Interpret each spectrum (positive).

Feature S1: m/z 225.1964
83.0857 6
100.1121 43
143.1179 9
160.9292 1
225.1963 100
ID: Dicyclohexylurea, O=C(NC1CCCCC1)NC1CCCCC1; C13H24N2O, [M+H]+. No standard was run. Class: Organic carbonic acids and derivatives. Estimated probability 0.98. RT = 8.5 min.
Peaks: 83.0857: C6H11+ (C7H14N2O lost) | 100.1121: C6H14N+ (C7H11NO lost) | 143.1179: C7H15N2O+ (C6H10 lost) | 225.1963: C13H25N2O+ precursor
Candidates for C13H24N2O [M+H]+, with the chance of each: Dicyclohexylurea, O=C(NC1CCCCC1)NC1CCCCC1: 98% | other: 2%

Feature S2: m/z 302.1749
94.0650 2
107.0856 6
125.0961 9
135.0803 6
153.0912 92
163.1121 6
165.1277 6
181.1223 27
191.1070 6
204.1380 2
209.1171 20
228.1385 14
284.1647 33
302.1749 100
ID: The ion is C18H24NO3+. Estimated probability 0.99. RT = 9.6 min.
Peaks: 107.0856: C8H11+ (C10H13NO3 lost) | 125.0961: C8H13O+ (C10H11NO2 lost) | 135.0803: C9H11O+ (C9H13NO2 lost) | 153.0912: C9H13O2+ (C9H11NO lost) | 163.1121: C11H15O+ (C7H9NO2 lost) | 165.1277: C11H17O+ (C7H7NO2 lost) | 181.1223: C11H17O2+ (C7H7NO lost) | 191.1070: C12H15O2+ (C6H9NO lost) | 209.1171: C12H17O3+ (C6H7N lost) | 228.1385: C15H18NO+ (C3H6O2 lost) | 284.1647: C18H22NO2+ (H2O lost) | 302.1749: C18H24NO3+ precursor

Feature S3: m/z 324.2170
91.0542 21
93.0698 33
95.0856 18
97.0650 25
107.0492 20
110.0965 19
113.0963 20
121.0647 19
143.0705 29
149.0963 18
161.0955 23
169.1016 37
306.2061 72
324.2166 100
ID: The ion is C18H30NO4+. Estimated probability 1.00. RT = 8.2 min.
Peaks: 91.0542: C7H7+ | 93.0698: C7H9+ | 95.0856: C7H11+ | 97.0650: C6H9O+ | 107.0492: C7H7O+ | 110.0965: C7H12N+ | 113.0963: C7H13O+ | 121.0647: C8H9O+ | 143.0705: C7H11O3+ (C11H19NO lost) | 149.0963: C10H13O+ (C8H17NO3 lost) | 161.0955: C11H13O+ (C7H17NO3 lost) | 169.1016: C13H13+ (C5H17NO4 lost) | 306.2061: C18H28NO3+ (H2O lost) | 324.2166: C18H30NO4+ precursor

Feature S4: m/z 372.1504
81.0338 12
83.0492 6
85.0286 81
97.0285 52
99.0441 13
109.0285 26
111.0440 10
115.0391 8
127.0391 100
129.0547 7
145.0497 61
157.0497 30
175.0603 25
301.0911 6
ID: C13H26NO11+; most likely C13H22O11 as [M+NH4]+. No structure assigned. Estimated probability 0.96. RT = 0.9 min.
Peaks: 81.0338: C5H5O+ | 83.0492: C5H7O+ | 85.0286: C4H5O2+ | 97.0285: C5H5O2+ | 99.0441: C5H7O2+ | 109.0285: C6H5O2+ | 111.0440: C6H7O2+ | 115.0391: C5H7O3+ | 127.0391: C6H7O3+ | 129.0547: C6H9O3+ | 145.0497: C6H9O4+ | 157.0497: C7H9O4+ | 175.0603: C7H11O5+ (C6H15NO6 lost) | 301.0911: C13H17O8+ (H9NO3 lost)

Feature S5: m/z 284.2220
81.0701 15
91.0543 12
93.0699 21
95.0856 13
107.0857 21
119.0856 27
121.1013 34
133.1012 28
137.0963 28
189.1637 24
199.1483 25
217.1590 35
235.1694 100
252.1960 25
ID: The ion is C16H30NO3+. Estimated probability 1.00. RT = 9.6 min.
Peaks: 81.0701: C6H9+ | 91.0543: C7H7+ (C9H23NO3 lost) | 93.0699: C7H9+ (C9H21NO3 lost) | 95.0856: C7H11+ (C9H19NO3 lost) | 107.0857: C8H11+ (C8H19NO3 lost) | 119.0856: C9H11+ (C7H19NO3 lost) | 121.1013: C9H13+ (C7H17NO3 lost) | 133.1012: C10H13+ (C6H17NO3 lost) | 137.0963: C9H13O+ (C7H17NO2 lost) | 189.1637: C14H21+ (C2H9NO3 lost) | 199.1483: C15H19+ (CH11NO3 lost) | 217.1590: C15H21O+ (CH9NO2 lost) | 235.1694: C15H23O2+ (CH7NO lost) | 252.1960: C15H26NO2+ (CH4O lost)

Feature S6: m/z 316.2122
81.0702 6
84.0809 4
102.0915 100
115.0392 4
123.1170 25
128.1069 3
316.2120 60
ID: C16H30NO5+; most likely C16H29NO5 as [M+H]+. No structure assigned. Class: Fatty Acyls. Estimated probability 0.91. RT = 3.3 min.
Peaks: 81.0702: C6H9+ | 102.0915: C5H12NO+ | 115.0392: C5H7O3+ | 123.1170: C9H15+ (C7H15NO5 lost) | 316.2120: C16H30NO5+ precursor
Candidates for C16H29NO5 [M+H]+, with the chance of each: COC(=O)CCC(=O)OCCN1C(C)(C)CC(O)CC1(C)C: 11% | CC1(C)CC(OC(=O)CCCC(=O)O)CC(C)(C)N1CCO (in silico): 3% | COC(=O)CCC(=O)OC1CC(C)(C)N(CCO)C(C)(C)C1 (in silico): 3% | other: 83%

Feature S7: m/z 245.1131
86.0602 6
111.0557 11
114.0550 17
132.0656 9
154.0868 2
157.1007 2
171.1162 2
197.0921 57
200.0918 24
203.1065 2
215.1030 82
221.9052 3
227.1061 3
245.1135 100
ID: Best ion formula, uncertain: C10H17N2O5+. Estimated probability 0.78. RT = 0.9 min.
Peaks: 86.0602: C4H8NO+ (C6H9NO4 lost) | 111.0557: C5H7N2O+ (C5H10O4 lost) | 114.0550: C5H8NO2+ (C5H9NO3 lost) | 132.0656: C5H10NO3+ (C5H7NO2 lost) | 197.0921: C9H13N2O3+ (CH4O2 lost) | 200.0918: C9H14NO4+ (CH3NO lost) | 215.1030: C9H15N2O4+ (CH2O lost) | 245.1135: C10H17N2O5+ precursor

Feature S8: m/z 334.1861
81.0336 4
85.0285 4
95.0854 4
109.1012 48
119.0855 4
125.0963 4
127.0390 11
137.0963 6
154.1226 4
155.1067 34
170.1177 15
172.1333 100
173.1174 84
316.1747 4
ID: C15H28NO7+; most likely C15H27NO7 as [M+H]+. No structure assigned. Estimated probability 0.84. RT = 3.9 min.
Peaks: 81.0336: C5H5O+ | 85.0285: C4H5O2+ | 95.0854: C7H11+ | 109.1012: C8H13+ | 127.0390: C6H7O3+ | 137.0963: C9H13O+ (C6H15NO6 lost) | 154.1226: C9H16NO+ (C6H12O6 lost) | 155.1067: C9H15O2+ (C6H13NO5 lost) | 170.1177: C9H16NO2+ (C6H12O5 lost) | 172.1333: C9H18NO2+ (C6H10O5 lost) | 173.1174: C9H17O3+ (C6H11NO4 lost) | 316.1747: C15H26NO6+ (H2O lost)
Candidates for C15H27NO7 [M+H]+, with the chance of each: CC(=O)CCCCCCC(=O)NC1OC(CO)C(O)C(O)C1O (in silico): 19% | other: 81%

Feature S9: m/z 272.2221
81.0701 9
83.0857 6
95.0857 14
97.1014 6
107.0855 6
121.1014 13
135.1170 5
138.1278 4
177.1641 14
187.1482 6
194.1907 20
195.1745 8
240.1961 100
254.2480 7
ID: The ion is C15H30NO3+. Estimated probability 1.00. RT = 9.6 min.
Peaks: 81.0701: C6H9+ (C9H21NO3 lost) | 83.0857: C6H11+ (C9H19NO3 lost) | 95.0857: C7H11+ (C8H19NO3 lost) | 97.1014: C7H13+ (C8H17NO3 lost) | 107.0855: C8H11+ (C7H19NO3 lost) | 121.1014: C9H13+ (C6H17NO3 lost) | 135.1170: C10H15+ (C5H15NO3 lost) | 138.1278: C9H16N+ (C6H14O3 lost) | 177.1641: C13H21+ (C2H9NO3 lost) | 187.1482: C14H19+ (CH11NO3 lost) | 194.1907: C13H24N+ (C2H6O3 lost) | 195.1745: C13H23O+ (C2H7NO2 lost) | 240.1961: C14H26NO2+ (CH4O lost)

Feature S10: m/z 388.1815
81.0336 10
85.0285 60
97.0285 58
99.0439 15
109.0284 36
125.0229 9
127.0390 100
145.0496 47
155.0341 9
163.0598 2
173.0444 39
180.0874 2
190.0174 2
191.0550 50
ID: C14H30NO11+; most likely C14H26O11 as [M+NH4]+. No structure assigned. Estimated probability 0.97. RT = 0.7 min.
Peaks: 81.0336: C5H5O+ | 85.0285: C4H5O2+ | 97.0285: C5H5O2+ | 99.0439: C5H7O2+ | 109.0284: C6H5O2+ | 125.0229: C6H5O3+ | 127.0390: C6H7O3+ | 145.0496: C6H9O4+ | 155.0341: C7H7O4+ | 173.0444: C7H9O5+ | 191.0550: C7H11O6+ (C7H19NO5 lost)

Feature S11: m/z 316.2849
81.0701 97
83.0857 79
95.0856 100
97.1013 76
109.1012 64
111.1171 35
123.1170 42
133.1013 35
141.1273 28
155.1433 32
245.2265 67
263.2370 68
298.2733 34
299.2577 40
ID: The ion is C18H38NO3+. Estimated probability 1.00. RT = 9.5 min.
Peaks: 81.0701: C6H9+ | 83.0857: C6H11+ | 95.0856: C7H11+ | 97.1013: C7H13+ | 109.1012: C8H13+ | 111.1171: C8H15+ | 123.1170: C9H15+ (C9H23NO3 lost) | 133.1013: C10H13+ (C8H25NO3 lost) | 141.1273: C9H17O+ (C9H21NO2 lost) | 155.1433: C10H19O+ (C8H19NO2 lost) | 245.2265: C18H29+ (H9NO3 lost) | 263.2370: C18H31O+ (2 H2O + NH3 lost) | 298.2733: C18H36NO2+ (H2O lost) | 299.2577: C18H35O3+ (NH3 lost)

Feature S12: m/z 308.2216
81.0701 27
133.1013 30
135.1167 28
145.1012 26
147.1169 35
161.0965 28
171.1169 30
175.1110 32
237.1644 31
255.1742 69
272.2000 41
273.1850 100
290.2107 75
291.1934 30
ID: The ion is C18H30NO3+. Estimated probability 1.00. RT = 6.9 min.
Peaks: 81.0701: C6H9+ | 133.1013: C10H13+ (C8H17NO3 lost) | 135.1167: C10H15+ (C8H15NO3 lost) | 145.1012: C11H13+ (C7H17NO3 lost) | 147.1169: C11H15+ (C7H15NO3 lost) | 161.0965: C11H13O+ (C7H17NO2 lost) | 175.1110: C12H15O+ (C6H15NO2 lost) | 237.1644: C18H21+ (H9NO3 lost) | 255.1742: C18H23O+ (2 H2O + NH3 lost) | 272.2000: C18H26NO+ (2 H2O lost) | 273.1850: C18H25O2+ (H2O + NH3 lost) | 290.2107: C18H28NO2+ (H2O lost)

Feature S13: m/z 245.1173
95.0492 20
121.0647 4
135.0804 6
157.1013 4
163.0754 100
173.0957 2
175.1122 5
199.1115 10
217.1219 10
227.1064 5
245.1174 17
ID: The ion is C15H17O3+. Estimated probability 0.99. RT = 7.0 min.
Peaks: 95.0492: C6H7O+ (C9H10O2 lost) | 135.0804: C9H11O+ (C6H6O2 lost) | 163.0754: C10H11O2+ (C5H6O lost) | 175.1122: C12H15O+ (C3H2O2 lost) | 199.1115: C14H15O+ (CH2O2 lost) | 217.1219: C14H17O2+ (CO lost) | 227.1064: C15H15O2+ (H2O lost) | 245.1174: C15H17O3+ precursor

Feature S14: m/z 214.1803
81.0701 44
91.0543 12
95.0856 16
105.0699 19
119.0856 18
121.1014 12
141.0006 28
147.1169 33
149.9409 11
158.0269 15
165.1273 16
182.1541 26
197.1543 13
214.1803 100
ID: C12H24NO2+; most likely C12H23NO2 as [M+H]+. No structure assigned. Estimated probability 0.93. RT = 7.6 min.
Peaks: 81.0701: C6H9+ (C6H15NO2 lost) | 91.0543: C7H7+ (C5H17NO2 lost) | 95.0856: C7H11+ (C5H13NO2 lost) | 105.0699: C8H9+ (C4H15NO2 lost) | 119.0856: C9H11+ (C3H13NO2 lost) | 121.1014: C9H13+ (C3H11NO2 lost) | 147.1169: C11H15+ (CH9NO2 lost) | 165.1273: C11H17O+ (CH7NO lost) | 182.1541: C11H20NO+ (CH4O lost) | 197.1543: C12H21O2+ (NH3 lost) | 214.1803: C12H24NO2+ precursor

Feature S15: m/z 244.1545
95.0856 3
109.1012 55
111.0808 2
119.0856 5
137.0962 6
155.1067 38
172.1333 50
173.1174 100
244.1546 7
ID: The ion is C12H22NO4+. Estimated probability 1.00. RT = 6.4 min.
Peaks: 109.1012: C8H13+ (C4H9NO4 lost) | 119.0856: C9H11+ (C3H11NO4 lost) | 137.0962: C9H13O+ (C3H9NO3 lost) | 155.1067: C9H15O2+ (C3H7NO2 lost) | 172.1333: C9H18NO2+ (C3H4O2 lost) | 173.1174: C9H17O3+ (C3H5NO lost) | 244.1546: C12H22NO4+ precursor

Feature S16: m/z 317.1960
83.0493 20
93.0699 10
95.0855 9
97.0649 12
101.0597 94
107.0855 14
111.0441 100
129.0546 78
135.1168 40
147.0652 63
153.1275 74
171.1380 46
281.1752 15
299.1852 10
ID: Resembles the [M+H]+ spectrum of 3-hydroxydecanoyl glutamic acid (CCCCCCCC(O)CC(=O)NC(CCC(=O)O)C(=O)O, m/z 318.1911); the precursor differs by +CH -N. That gives C16H28O6 ([M+H]+). The formula is firmer than the structure. RT = 8.5 min.
Peaks: 83.0493: C5H7O+ | 93.0699: C7H9+ | 95.0855: C7H11+ | 97.0649: C6H9O+ | 101.0597: C5H9O2+ | 107.0855: C8H11+ | 129.0546: C6H9O3+ (C10H20O3 lost) | 135.1168: C10H15+ (C6H14O6 lost) | 147.0652: C6H11O4+ (C10H18O2 lost) | 153.1275: C10H17O+ (C6H12O5 lost) | 281.1752: C16H25O4+ (2 H2O lost) | 299.1852: C16H27O5+ (H2O lost)

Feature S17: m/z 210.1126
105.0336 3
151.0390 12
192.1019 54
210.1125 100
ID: The ion is C11H16NO3+. Estimated probability 1.00. RT = 0.9 min.
Peaks: 105.0336: C7H5O+ (C4H11NO2 lost) | 151.0390: C8H7O3+ (C3H9N lost) | 192.1019: C11H14NO2+ (H2O lost) | 210.1125: C11H16NO3+ precursor

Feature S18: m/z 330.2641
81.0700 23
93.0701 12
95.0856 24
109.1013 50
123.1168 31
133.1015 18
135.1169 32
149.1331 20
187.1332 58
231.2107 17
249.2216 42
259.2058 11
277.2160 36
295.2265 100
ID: C18H36NO4+; most likely C18H32O4 as [M+NH4]+. No structure assigned. Estimated probability 0.98. RT = 9.5 min.
Peaks: 81.0700: C6H9+ | 93.0701: C7H9+ | 95.0856: C7H11+ | 109.1013: C8H13+ | 123.1168: C9H15+ | 133.1015: C10H13+ (C8H23NO4 lost) | 135.1169: C10H15+ (C8H21NO4 lost) | 149.1331: C11H17+ (C7H19NO4 lost) | 187.1332: C10H19O3+ (C8H17NO lost) | 231.2107: C17H27+ (CH9NO4 lost) | 249.2216: C17H29O+ (CH7NO3 lost) | 259.2058: C18H27O+ (H9NO3 lost) | 277.2160: C18H29O2+ (2 H2O + NH3 lost) | 295.2265: C18H31O3+ (H2O + NH3 lost)

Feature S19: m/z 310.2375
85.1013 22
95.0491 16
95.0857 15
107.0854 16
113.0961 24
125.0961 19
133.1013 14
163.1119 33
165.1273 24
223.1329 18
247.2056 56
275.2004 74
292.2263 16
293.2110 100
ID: The ion is C18H32NO3+. Estimated probability 0.99. RT = 9.7 min.
Peaks: 85.1013: C6H13+ | 95.0491: C6H7O+ | 95.0857: C7H11+ | 107.0854: C8H11+ | 113.0961: C7H13O+ (C11H19NO2 lost) | 125.0961: C8H13O+ (C10H19NO2 lost) | 133.1013: C10H13+ (C8H19NO3 lost) | 163.1119: C11H15O+ (C7H17NO2 lost) | 165.1273: C11H17O+ (C7H15NO2 lost) | 223.1329: C13H19O3+ (C5H13N lost) | 247.2056: C17H27O+ (CH5NO2 lost) | 275.2004: C18H27O2+ (H2O + NH3 lost) | 292.2263: C18H30NO2+ (H2O lost) | 293.2110: C18H29O3+ (NH3 lost)

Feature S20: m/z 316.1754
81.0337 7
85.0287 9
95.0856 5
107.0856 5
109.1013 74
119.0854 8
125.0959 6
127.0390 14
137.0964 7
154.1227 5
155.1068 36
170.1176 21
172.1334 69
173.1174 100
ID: The ion is C15H26NO6+. Estimated probability 0.98. RT = 3.9 min.
Peaks: 81.0337: C5H5O+ | 85.0287: C4H5O2+ | 95.0856: C7H11+ | 107.0856: C8H11+ | 109.1013: C8H13+ | 119.0854: C9H11+ (C6H15NO6 lost) | 125.0959: C8H13O+ (C7H13NO5 lost) | 127.0390: C6H7O3+ (C9H19NO3 lost) | 137.0964: C9H13O+ (C6H13NO5 lost) | 154.1227: C9H16NO+ (C6H10O5 lost) | 155.1068: C9H15O2+ (C6H11NO4 lost) | 170.1176: C9H16NO2+ (C6H10O4 lost) | 172.1334: C9H18NO2+ (C6H8O4 lost) | 173.1174: C9H17O3+ (C6H9NO3 lost)

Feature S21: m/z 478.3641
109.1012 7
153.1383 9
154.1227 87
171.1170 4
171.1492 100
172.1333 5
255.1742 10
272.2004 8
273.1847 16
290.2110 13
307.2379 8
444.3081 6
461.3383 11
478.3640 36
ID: C27H48N3O4+; most likely C27H47N3O4 as [M+H]+. No structure assigned. Estimated probability 0.75. RT = 8.3 min.
Peaks: 109.1012: C8H13+ | 153.1383: C9H17N2+ | 154.1227: C9H16NO+ | 171.1170: C13H15+ | 171.1492: C9H19N2O+ | 172.1333: C9H18NO2+ | 255.1742: C18H23O+ | 272.2004: C18H26NO+ | 273.1847: C18H25O2+ | 290.2110: C18H28NO2+ (C9H20N2O2 lost) | 307.2379: C18H31N2O2+ (C9H17NO2 lost) | 461.3383: C27H45N2O4+ (NH3 lost) | 478.3640: C27H48N3O4+ precursor

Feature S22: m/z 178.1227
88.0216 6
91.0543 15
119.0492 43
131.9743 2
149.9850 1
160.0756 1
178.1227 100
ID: The ion is C11H16NO+. Estimated probability 1.00. RT = 1.0 min.
Peaks: 91.0543: C7H7+ (C4H9NO lost) | 119.0492: C8H7O+ (C3H9N lost) | 178.1227: C11H16NO+ precursor
Candidates for C11H16NO [M]+, with the chance of each: [(E)-2-(4-hydroxyphenyl)ethenyl]-trimethylazanium, C[N+](C)(C)C=Cc1ccc(O)cc1: 12% | trimethyl(phenacyl)azanium, C[N+](C)(C)CC(=O)c1ccccc1: 10% | trimethyl-(4-methylbenzoyl)azanium, Cc1ccc(C(=O)[N+](C)(C)C)cc1: 6% | (2-formylphenyl)methyl-trimethylazanium, C[N+](C)(C)Cc1ccccc1C=O: 5% | other: 67%

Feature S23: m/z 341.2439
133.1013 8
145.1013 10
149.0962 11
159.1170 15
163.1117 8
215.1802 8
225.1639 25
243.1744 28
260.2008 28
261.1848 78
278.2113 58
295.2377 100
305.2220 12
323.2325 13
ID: The ion is C18H33N2O4+. Estimated probability 0.99. RT = 6.4 min.
Peaks: 133.1013: C10H13+ | 145.1013: C11H13+ (C7H20N2O4 lost) | 149.0962: C10H13O+ (C8H20N2O3 lost) | 159.1170: C12H15+ (C6H18N2O4 lost) | 163.1117: C11H15O+ (C7H18N2O3 lost) | 215.1802: C16H23+ (C2H10N2O4 lost) | 225.1639: C17H21+ (CH12N2O4 lost) | 243.1744: C17H23O+ (CH10N2O3 lost) | 260.2008: C17H26NO+ (CH7NO3 lost) | 261.1848: C17H25O2+ (CH8N2O2 lost) | 278.2113: C17H28NO2+ (CH5NO2 lost) | 295.2377: C17H31N2O2+ (CH2O2 lost) | 305.2220: C18H29N2O2+ (2 H2O lost) | 323.2325: C18H31N2O3+ (H2O lost)

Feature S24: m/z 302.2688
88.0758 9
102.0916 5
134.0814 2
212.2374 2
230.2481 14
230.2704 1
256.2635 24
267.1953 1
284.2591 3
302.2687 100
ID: C17H36NO3+; most likely C17H35NO3 as [M+H]+. No structure assigned. Class: Carboxylic acids and derivatives. Estimated probability 0.76. RT = 9.1 min.
Peaks: 88.0758: C4H10NO+ | 102.0916: C5H12NO+ | 134.0814: C5H12NO3+ (C12H24 lost) | 212.2374: C14H30N+ (C3H6O3 lost) | 230.2481: C14H32NO+ (C3H4O2 lost) | 256.2635: C16H34NO+ (CH2O2 lost) | 284.2591: C17H34NO2+ (H2O lost) | 302.2687: C17H36NO3+ precursor
Candidates for C17H35NO3 [M+H]+, with the chance of each: 2-[dodecyl(2-hydroxyethyl)amino]propanoic acid, CCCCCCCCCCCCN(CCO)C(C)C(=O)O: 28% | other: 72%

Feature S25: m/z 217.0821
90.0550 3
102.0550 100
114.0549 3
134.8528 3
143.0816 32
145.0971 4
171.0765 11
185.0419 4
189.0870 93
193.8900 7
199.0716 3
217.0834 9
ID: C8H13N2O5+; most likely C8H12N2O5 as [M+H]+. No structure assigned. Class: Carboxylic acids and derivatives. Estimated probability 0.86. RT = 0.6 min.
Peaks: 102.0550: C4H8NO2+ (C4H5NO3 lost) | 143.0816: C6H11N2O2+ (C2H2O3 lost) | 145.0971: C6H13N2O2+ (C2O3 lost) | 171.0765: C7H11N2O3+ (CH2O2 lost) | 189.0870: C7H13N2O4+ (CO lost) | 217.0834: C8H13N2O5+ precursor
Candidates, with the chance of each: 2-[4-(carboxymethyl)-3-oxopiperazin-1-yl]acetic acid, O=C(O)CN1CCN(CC(=O)O)C(=O)C1 as [M+H]+: 22% | Ethylenediaminetriacetic acid, O=C(O)CNCCN(CC(=O)O)CC(=O)O as [M+H-H2O]+: 11% | other: 67%

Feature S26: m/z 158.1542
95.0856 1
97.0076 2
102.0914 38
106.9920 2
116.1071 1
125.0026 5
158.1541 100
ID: The ion is C9H20NO+. Estimated probability 1.00. RT = 8.1 min.
Peaks: 102.0914: C5H12NO+ (C4H8 lost) | 158.1541: C9H20NO+ precursor

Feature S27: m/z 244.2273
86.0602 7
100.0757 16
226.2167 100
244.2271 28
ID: C14H30NO2+; most likely C14H29NO2 as [M+H]+. No structure assigned. Estimated probability 0.95. RT = 7.5 min.
Peaks: 86.0602: C4H8NO+ (C10H22O lost) | 100.0757: C5H10NO+ (C9H20O lost) | 226.2167: C14H28NO+ (H2O lost) | 244.2271: C14H30NO2+ precursor

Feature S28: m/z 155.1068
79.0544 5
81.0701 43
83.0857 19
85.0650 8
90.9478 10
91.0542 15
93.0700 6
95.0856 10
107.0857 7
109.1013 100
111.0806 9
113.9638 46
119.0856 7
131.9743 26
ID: C9H15O2+; most likely C9H14O2 as [M+H]+. No structure assigned. Estimated probability 0.91. RT = 4.2 min.
Peaks: 79.0544: C6H7+ (C3H8O2 lost) | 81.0701: C6H9+ (C3H6O2 lost) | 83.0857: C6H11+ (C3H4O2 lost) | 85.0650: C5H9O+ (C4H6O lost) | 91.0542: C7H7+ (C2H8O2 lost) | 93.0700: C7H9+ (C2H6O2 lost) | 95.0856: C7H11+ (C2H4O2 lost) | 107.0857: C8H11+ (CH4O2 lost) | 109.1013: C8H13+ (CH2O2 lost) | 111.0806: C7H11O+ (C2H4O lost) | 119.0856: C9H11+ (2 H2O lost)
Candidates for C9H14O2 [M+H]+, with the chance of each: 3-ethyl-2-ethylidenepentanedial, CC=C(C=O)C(CC)CC=O: 6% | 5,5-dimethyl-3-methylideneoxepan-2-one, C=C1CC(C)(C)CCOC1=O: 3% | 3-methylidene-4-propan-2-yloxan-2-one, C=C1C(=O)OCCC1C(C)C: 3% | other: 88%

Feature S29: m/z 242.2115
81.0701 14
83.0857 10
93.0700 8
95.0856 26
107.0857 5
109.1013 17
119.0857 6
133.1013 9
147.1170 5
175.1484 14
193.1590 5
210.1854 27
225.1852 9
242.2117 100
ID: The ion is C14H28NO2+. Estimated probability 1.00. RT = 9.3 min.
Peaks: 81.0701: C6H9+ (C8H19NO2 lost) | 83.0857: C6H11+ (C8H17NO2 lost) | 93.0700: C7H9+ (C7H19NO2 lost) | 95.0856: C7H11+ (C7H17NO2 lost) | 107.0857: C8H11+ (C6H17NO2 lost) | 109.1013: C8H13+ (C6H15NO2 lost) | 119.0857: C9H11+ (C5H17NO2 lost) | 133.1013: C10H13+ (C4H15NO2 lost) | 147.1170: C11H15+ (C3H13NO2 lost) | 175.1484: C13H19+ (CH9NO2 lost) | 193.1590: C13H21O+ (CH7NO lost) | 210.1854: C13H24NO+ (CH4O lost) | 225.1852: C14H25O2+ (NH3 lost) | 242.2117: C14H28NO2+ precursor

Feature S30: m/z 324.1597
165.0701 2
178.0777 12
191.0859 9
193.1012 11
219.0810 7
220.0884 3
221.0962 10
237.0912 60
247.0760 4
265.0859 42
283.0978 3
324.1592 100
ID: The ion is C20H22NO3+. Estimated probability 1.00. RT = 5.0 min.
Peaks: 178.0777: C14H10+• | 191.0859: C15H11+ (C5H11NO3 lost) | 193.1012: C15H13+ (C5H9NO3 lost) | 219.0810: C16H11O+ (C4H11NO2 lost) | 221.0962: C16H13O+ (C4H9NO2 lost) | 237.0912: C16H13O2+ (C4H9NO lost) | 247.0760: C17H11O2+ (C3H11NO lost) | 265.0859: C17H13O3+ (C3H9N lost) | 324.1592: C20H22NO3+ precursor

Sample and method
Source given for the study: environmental samples
MS platform: Q Exactive
Study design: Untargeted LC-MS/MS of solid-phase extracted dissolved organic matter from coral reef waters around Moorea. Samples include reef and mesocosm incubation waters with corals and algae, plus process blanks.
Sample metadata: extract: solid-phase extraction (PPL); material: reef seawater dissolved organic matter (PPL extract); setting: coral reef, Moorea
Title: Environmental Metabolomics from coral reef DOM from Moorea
